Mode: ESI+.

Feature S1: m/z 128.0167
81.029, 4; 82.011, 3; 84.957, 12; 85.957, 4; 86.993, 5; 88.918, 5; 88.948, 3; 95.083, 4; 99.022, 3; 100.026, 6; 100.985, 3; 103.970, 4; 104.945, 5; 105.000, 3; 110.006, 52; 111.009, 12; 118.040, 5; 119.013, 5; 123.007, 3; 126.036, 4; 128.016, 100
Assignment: Likely formula C5H5NOS ([M+H]+, ion C5H6NOS+). Estimated probability 0.93. Eluted at 0.2 min.
Structure candidates for C5H5NOS [M+H]+, most likely first: Pyrithione, On1ccccc1=S, p=30% | 3-sulfanyl-1H-pyridin-2-one, O=c1[nH]cccc1S, p=5% | 5-sulfanyl-1H-pyridin-2-one, O=c1ccc(S)c[nH]1, p=4% | none of these, p=61%
Annotated peaks: m/z 128.016 precursor | m/z 110.006 C5H4NS+ (loss of H2O)

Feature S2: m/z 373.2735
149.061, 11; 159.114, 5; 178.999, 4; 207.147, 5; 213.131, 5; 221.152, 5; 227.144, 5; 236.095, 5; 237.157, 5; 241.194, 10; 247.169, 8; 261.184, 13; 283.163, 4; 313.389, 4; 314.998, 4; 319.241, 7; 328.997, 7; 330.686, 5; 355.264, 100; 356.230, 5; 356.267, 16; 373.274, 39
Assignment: Ion formula C24H37O3+; adduct and structure open. Class: Steroids and steroid derivatives. Estimated probability 0.99. Eluted at 3.3 min.
Annotated peaks: m/z 373.274 precursor | m/z 355.264 C24H35O2+ (loss of H2O) | m/z 319.241 C24H31+ (loss of 3 H2O) | m/z 261.184 C17H25O2+ | m/z 247.169 C16H23O2+ | m/z 241.194 C18H25+ | m/z 227.144 C16H19O+ | m/z 221.152 C14H21O2+ | m/z 149.061 C9H9O2+

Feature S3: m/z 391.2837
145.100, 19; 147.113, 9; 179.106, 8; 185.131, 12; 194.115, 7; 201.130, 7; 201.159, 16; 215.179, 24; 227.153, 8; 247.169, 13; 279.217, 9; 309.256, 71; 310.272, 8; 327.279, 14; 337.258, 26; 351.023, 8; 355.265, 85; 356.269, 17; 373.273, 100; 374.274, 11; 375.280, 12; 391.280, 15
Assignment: Level 3: C24H38O4 | [M+H]+ | 12-Ketolithocholic acid or isomer | CC(CCC(=O)O)C1CCC2C3CCC4CC(O)CCC4(C)C3CC(=O)C12C. Compound class: Lipids and lipid-like molecules > Steroids and steroid derivatives. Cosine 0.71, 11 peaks. Eluted at 3.9 min.
Annotated peaks: m/z 391.280 precursor | m/z 373.273 C24H37O3+ (loss of H2O) | m/z 355.265 C24H35O2+ (loss of 2 H2O) | m/z 309.256 C23H33+ (loss of CH6O4) | m/z 247.169 C16H23O2+ | m/z 215.179 C16H23+ | m/z 145.100 C11H13+

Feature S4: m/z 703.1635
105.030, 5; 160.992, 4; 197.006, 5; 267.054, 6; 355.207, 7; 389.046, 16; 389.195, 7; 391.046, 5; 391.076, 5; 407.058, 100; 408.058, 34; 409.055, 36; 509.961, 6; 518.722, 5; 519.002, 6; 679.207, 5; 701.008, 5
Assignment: Precursor ion composition C28H32FN2O18+; no structure assigned. Eluted at 4.2 min.
Annotated peaks: m/z 197.006 C8H5O6+ | m/z 160.992 CH5O9+ | m/z 105.030 C2H5N2O3+

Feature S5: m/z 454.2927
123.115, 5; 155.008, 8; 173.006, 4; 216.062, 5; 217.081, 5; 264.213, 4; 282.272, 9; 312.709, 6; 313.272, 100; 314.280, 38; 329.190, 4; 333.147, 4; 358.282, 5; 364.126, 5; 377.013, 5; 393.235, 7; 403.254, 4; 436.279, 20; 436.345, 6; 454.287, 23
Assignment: LPE 16:0, C21H44NO7P, [M+H]+; lysophosphatidylethanolamine by its class-specific fragments. Eluted at 4.4 min.
Annotated peaks: m/z 454.287 precursor | m/z 436.279 C21H43NO6P+ (loss of H2O) | m/z 393.235 C19H38O6P+ (loss of C2H7NO) | m/z 313.272 C19H37O3+ | m/z 217.081 C6H18O6P+ | m/z 216.062 C5H15NO6P+ | m/z 155.008 C3H8O5P+ | m/z 123.115 C9H15+

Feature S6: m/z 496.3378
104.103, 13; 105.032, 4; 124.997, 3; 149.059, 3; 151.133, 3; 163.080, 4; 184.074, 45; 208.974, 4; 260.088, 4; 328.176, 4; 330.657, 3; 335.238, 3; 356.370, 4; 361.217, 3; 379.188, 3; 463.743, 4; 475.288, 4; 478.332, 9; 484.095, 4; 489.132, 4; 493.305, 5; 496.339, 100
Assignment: Ion formula C24H51NO7P+; adduct and structure open. Class: Glycerophospholipids. Estimated probability 0.97. Eluted at 4.4 min.
Annotated peaks: m/z 496.339 precursor | m/z 478.332 C24H49NO6P+ (loss of H2O) | m/z 149.059 C9H9O2+ | m/z 105.032 C7H5O+

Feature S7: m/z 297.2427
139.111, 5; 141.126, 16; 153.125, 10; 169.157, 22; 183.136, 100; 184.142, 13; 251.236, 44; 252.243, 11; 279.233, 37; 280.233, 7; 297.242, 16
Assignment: Ion formula C18H33O3+; adduct and structure open. Estimated probability 0.99. Eluted at 4.7 min.
Annotated peaks: m/z 297.242 precursor | m/z 279.233 C18H31O2+ (loss of H2O) | m/z 251.236 C17H31O+ (loss of CH2O2) | m/z 183.136 C11H19O2+ | m/z 169.157 C11H21O+ | m/z 153.125 C10H17O+ | m/z 141.126 C9H17O+ | m/z 139.111 C9H15O+

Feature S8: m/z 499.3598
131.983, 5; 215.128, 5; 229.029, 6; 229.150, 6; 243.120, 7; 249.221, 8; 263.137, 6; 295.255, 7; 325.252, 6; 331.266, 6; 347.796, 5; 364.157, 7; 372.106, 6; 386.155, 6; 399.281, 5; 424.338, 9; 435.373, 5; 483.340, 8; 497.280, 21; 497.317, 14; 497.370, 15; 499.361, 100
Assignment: Unassigned. Eluted at 5.5 min.

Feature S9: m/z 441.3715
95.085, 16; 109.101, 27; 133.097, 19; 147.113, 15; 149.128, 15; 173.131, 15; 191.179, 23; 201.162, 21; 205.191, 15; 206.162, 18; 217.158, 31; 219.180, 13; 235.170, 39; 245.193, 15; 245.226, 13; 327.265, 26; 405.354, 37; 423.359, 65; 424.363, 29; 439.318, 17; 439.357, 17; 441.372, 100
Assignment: Ion formula C30H49O2+; adduct and structure open. Estimated probability 0.97. Eluted at 5.5 min.
Structure candidates for C30H48O2 [M+H]+, most likely first: Ganodermadiol, CC(=CCCC(C)C1CCC2(C)C3=CCC4C(C)(CCC(O)C4(C)C)C3=CCC12C)CO, p=32% | Kulinone, CC(C)=CCCC(C)C1C(O)CC2(C)C3=CCC4C(C)(C)C(=O)CCC4(C)C3CCC12C, p=5% | rubiyunnanol A, CC(C)C1CC(O)C2C1(C)CCC1(C)C3=CCC4C(C)(CCC(O)C4(C)C)C3=CCC21C, p=4% | none of these, p=59%
Annotated peaks: m/z 441.372 precursor | m/z 423.359 C30H47O+ (loss of H2O) | m/z 405.354 C30H45+ (loss of 2 H2O) | m/z 327.265 C23H35O+ | m/z 245.226 C18H29+ | m/z 235.170 C15H23O2+ | m/z 217.158 C15H21O+ | m/z 201.162 C15H21+ | m/z 191.179 C14H23+ | m/z 173.131 C13H17+ | m/z 109.101 C8H13+ | m/z 95.085 C7H11+

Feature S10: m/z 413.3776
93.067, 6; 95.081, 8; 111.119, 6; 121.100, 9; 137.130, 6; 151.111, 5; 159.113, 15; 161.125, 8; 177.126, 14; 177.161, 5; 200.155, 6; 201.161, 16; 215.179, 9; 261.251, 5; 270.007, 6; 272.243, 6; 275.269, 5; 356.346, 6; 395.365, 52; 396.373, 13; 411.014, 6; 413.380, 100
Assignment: Ion formula C29H49O+; adduct and structure open. Estimated probability 0.95. Eluted at 5.7 min.
Structure candidates for C29H48O [M+H]+, most likely first: 4,4-dimethyl-8,14-cholestadien-3beta-ol, CC(C)CCCC(C)C1CC=C2C3=C(CCC21C)C1(C)CCC(O)C(C)(C)C1CC3, p=15% | CC(C)CCCC(C)C1CCC2C3=C(CCC21C)C1(C)CCC(O)C(C)(C)C1=CC3, p=5% | CC(C)CCCC(C)C1CCC2C3=CC=C4CCC(O)CCC4(C)C(CCC21C)C3, p=4% | none of these, p=76%
Annotated peaks: m/z 413.380 precursor | m/z 395.365 C29H47+ (loss of H2O) | m/z 275.269 C20H35+ | m/z 215.179 C16H23+ | m/z 201.161 C15H21+ | m/z 177.161 C13H21+ | m/z 177.126 C12H17O+ | m/z 151.111 C10H15O+ | m/z 121.100 C9H13+

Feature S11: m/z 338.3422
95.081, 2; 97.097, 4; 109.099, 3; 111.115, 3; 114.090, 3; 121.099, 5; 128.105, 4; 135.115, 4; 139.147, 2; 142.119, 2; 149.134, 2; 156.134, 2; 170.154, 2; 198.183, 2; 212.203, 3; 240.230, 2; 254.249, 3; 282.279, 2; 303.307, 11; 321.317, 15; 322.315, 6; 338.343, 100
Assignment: [M+H]+ of FA 22:1 amide, C22H43NO. Estimated probability 0.93. Eluted at 6.0 min.
Annotated peaks: m/z 338.343 precursor | m/z 321.317 C22H41O+ (loss of NH3) | m/z 282.279 C18H36NO+ (loss of C4H8) | m/z 254.249 C16H32NO+ (loss of C6H12) | m/z 240.230 C15H30NO+ (loss of C7H14) | m/z 198.183 C12H24NO+ | m/z 170.154 C10H20NO+ | m/z 139.147 C10H19+ | m/z 135.115 C10H15+ | m/z 128.105 C7H14NO+ | m/z 121.099 C9H13+ | m/z 114.090 C6H12NO+ | m/z 111.115 C8H15+ | m/z 109.099 C8H13+

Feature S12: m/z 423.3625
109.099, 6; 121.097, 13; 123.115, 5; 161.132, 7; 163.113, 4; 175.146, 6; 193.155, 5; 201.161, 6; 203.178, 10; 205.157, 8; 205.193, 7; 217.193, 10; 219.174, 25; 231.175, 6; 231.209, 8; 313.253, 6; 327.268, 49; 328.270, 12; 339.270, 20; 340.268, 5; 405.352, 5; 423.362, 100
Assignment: Best ion formula, uncertain: C30H47O+. Estimated probability 0.88. Eluted at 6.0 min.
Annotated peaks: m/z 423.362 precursor | m/z 405.352 C30H45+ (loss of H2O) | m/z 339.270 C24H35O+ (loss of C6H12) | m/z 327.268 C23H35O+ (loss of C7H12) | m/z 313.253 C22H33O+ | m/z 231.209 C17H27+ | m/z 231.175 C16H23O+ | m/z 219.174 C15H23O+ | m/z 217.193 C16H25+ | m/z 205.193 C15H25+ | m/z 205.157 C14H21O+ | m/z 203.178 C15H23+ | m/z 201.161 C15H21+ | m/z 175.146 C13H19+ | m/z 161.132 C12H17+ | m/z 123.115 C9H15+

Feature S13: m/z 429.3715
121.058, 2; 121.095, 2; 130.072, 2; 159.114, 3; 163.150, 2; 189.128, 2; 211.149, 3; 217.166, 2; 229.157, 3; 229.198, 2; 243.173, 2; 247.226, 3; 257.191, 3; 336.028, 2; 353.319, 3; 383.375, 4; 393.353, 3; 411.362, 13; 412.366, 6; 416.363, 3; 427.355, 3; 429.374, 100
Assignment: Ion formula C29H49O2+; adduct and structure open. Estimated probability 0.93. Eluted at 6.1 min.
Annotated peaks: m/z 429.374 precursor | m/z 411.362 C29H47O+ (loss of H2O) | m/z 393.353 C29H45+ (loss of 2 H2O) | m/z 353.319 C26H41+ (loss of C3H8O2) | m/z 257.191 C18H25O+ | m/z 243.173 C17H23O+ | m/z 229.157 C16H21O+ | m/z 211.149 C16H19+ | m/z 189.128 C13H17O+

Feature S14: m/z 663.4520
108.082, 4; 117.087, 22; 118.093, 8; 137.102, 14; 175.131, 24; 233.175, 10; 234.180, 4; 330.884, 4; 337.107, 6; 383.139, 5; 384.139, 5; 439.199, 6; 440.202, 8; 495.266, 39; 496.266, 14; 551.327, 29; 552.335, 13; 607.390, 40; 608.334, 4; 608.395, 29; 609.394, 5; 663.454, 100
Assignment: Level 3: C42H63O4P | [M+H]+ | Tris(2,4-di-tert-butylphenyl)phosphate or isomer | CC(C)(C)c1ccc(OP(=O)(Oc2ccc(C(C)(C)C)cc2C(C)(C)C)Oc2ccc(C(C)(C)C)cc2C(C)(C)C)c(C(C)(C)C)c1. Belongs to Organic acids and derivatives / Organic phosphoric acids and derivatives. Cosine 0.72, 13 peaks. Eluted at 6.3 min.
Annotated peaks: m/z 663.454 precursor | m/z 607.390 C38H56O4P+ (loss of C4H8) | m/z 551.327 C34H48O4P+ | m/z 495.266 C30H40O4P+ | m/z 439.199 C26H32O4P+ | m/z 383.139 C22H24O4P+

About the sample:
Species: Homo sapiens
Mass spectrometer: maXis
Clinical group: healthy
Material: feces
Data set: DrugMetabolism
MassIVE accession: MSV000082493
